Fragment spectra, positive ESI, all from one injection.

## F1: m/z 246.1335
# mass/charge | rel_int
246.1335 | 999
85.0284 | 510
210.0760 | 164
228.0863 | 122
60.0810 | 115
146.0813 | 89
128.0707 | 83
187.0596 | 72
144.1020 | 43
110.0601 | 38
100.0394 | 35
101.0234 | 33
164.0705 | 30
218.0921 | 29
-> CAR 4:1;O, C11H19NO5, [M+H]+; acylcarnitine by its class-specific fragments. The places of the oxygens and of any double bond are not determined. Elutes at 226 s.
Peak formulas, by exact mass: 246.1335 precursor | 187.0596 C8H11O5+ loss of C3H9N | 164.0705 C9H10NO2+ loss of C2H10O3 | 146.0813 C6H12NO3+ loss of C5H8O2 | 144.1020 C7H14NO2+ loss of C4H6O3 | 128.0707 C6H10NO2+ loss of C5H10O3 | 110.0601 C6H8NO+ loss of C5H12O4 | 101.0234 C4H5O3+ loss of C7H15NO2 | 100.0394 C4H6NO2+ loss of C7H14O3 | 85.0284 C4H5O2+ loss of C7H15NO3 | 60.0810 C3H10N+ loss of C8H10O5

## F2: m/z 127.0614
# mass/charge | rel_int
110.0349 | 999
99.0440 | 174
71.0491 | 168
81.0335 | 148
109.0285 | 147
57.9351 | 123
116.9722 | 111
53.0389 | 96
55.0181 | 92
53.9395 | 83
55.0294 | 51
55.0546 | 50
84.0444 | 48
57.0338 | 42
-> Likely formula C4H6N4O ([M+H]+, ion C4H7N4O+). Elutes at 228 s.
Peak formulas, by exact mass: 110.0349 C4H4N3O+ loss of NH3 | 55.0294 C2H3N2+ loss of C2H4N2O
Structure candidates for C4H6N4O [M+H]+, most likely first: 5-Aminoimidazole-4-carboxamide, NC(=O)c1nc[nH]c1N 0.18 | not listed 0.82

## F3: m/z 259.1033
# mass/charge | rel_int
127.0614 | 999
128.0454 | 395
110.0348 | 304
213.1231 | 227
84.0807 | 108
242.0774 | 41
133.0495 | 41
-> [M+H]+, C9H14N4O5, n1cn(C2OC(CO)C(O)C2O)c(N)c1C(=N)O, Acadesine [level 2]. Elutes at 230 s.
Peak formulas, by exact mass: 242.0774 C9H12N3O5+ loss of NH3 | 133.0495 C5H9O4+ (piece *C1OC(CO)C(O)C1O) | 128.0454 C4H6N3O2+ loss of C5H9NO3 | 127.0614 C4H7N4O+ (piece *n1cnc(C(=N)O)c1N) | 110.0348 C4H4N3O+ loss of C5H11NO4

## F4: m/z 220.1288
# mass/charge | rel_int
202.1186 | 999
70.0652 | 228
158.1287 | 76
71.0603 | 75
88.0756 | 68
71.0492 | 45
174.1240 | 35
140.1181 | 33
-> Likely formula C8H17N3O4 ([M+H]+, ion C8H18N3O4+). Class: Carboxylic acids and derivatives. Elutes at 233 s.
Peak formulas, by exact mass: 202.1186 C8H16N3O3+ loss of H2O | 158.1287 C7H16N3O+ loss of CH2O3 | 88.0756 C4H10NO+ loss of C4H8N2O3 | 71.0603 C3H7N2+ loss of C5H11NO4 | 71.0492 C4H7O+ loss of C4H11N3O3 | 70.0652 C4H8N+ loss of C4H10N2O4

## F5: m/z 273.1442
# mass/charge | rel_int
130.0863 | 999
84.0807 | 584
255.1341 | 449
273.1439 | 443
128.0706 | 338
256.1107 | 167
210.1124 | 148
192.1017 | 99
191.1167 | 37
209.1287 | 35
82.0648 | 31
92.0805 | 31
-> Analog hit: Furosine | NC(CCCCNCC(=O)c1ccco1)C(=O)O | [M+H]+ | delta +18.0106 | +H2O. Ion formula C12H21N2O5+. Likely change: water added: a hydrated form, or a less dehydrated ion of the same compound. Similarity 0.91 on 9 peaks. Elutes at 233 s.
Peak formulas, by exact mass: 273.1439 precursor | 255.1341 C12H19N2O4+ loss of H2O | 210.1124 C11H16NO3+ loss of CH5NO2 | 209.1287 C11H17N2O2+ loss of CH2O2 + H2O | 192.1017 C11H14NO2+ loss of CH7NO3 | 130.0863 C6H12NO2+ loss of C6H9NO3 | 128.0706 C6H10NO2+ loss of C6H11NO3 | 84.0807 C5H10N+ loss of C7H11NO5

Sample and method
Source: Homo sapiens
Material: urine
Method: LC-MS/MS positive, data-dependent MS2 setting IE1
Treatment: smokers
Study: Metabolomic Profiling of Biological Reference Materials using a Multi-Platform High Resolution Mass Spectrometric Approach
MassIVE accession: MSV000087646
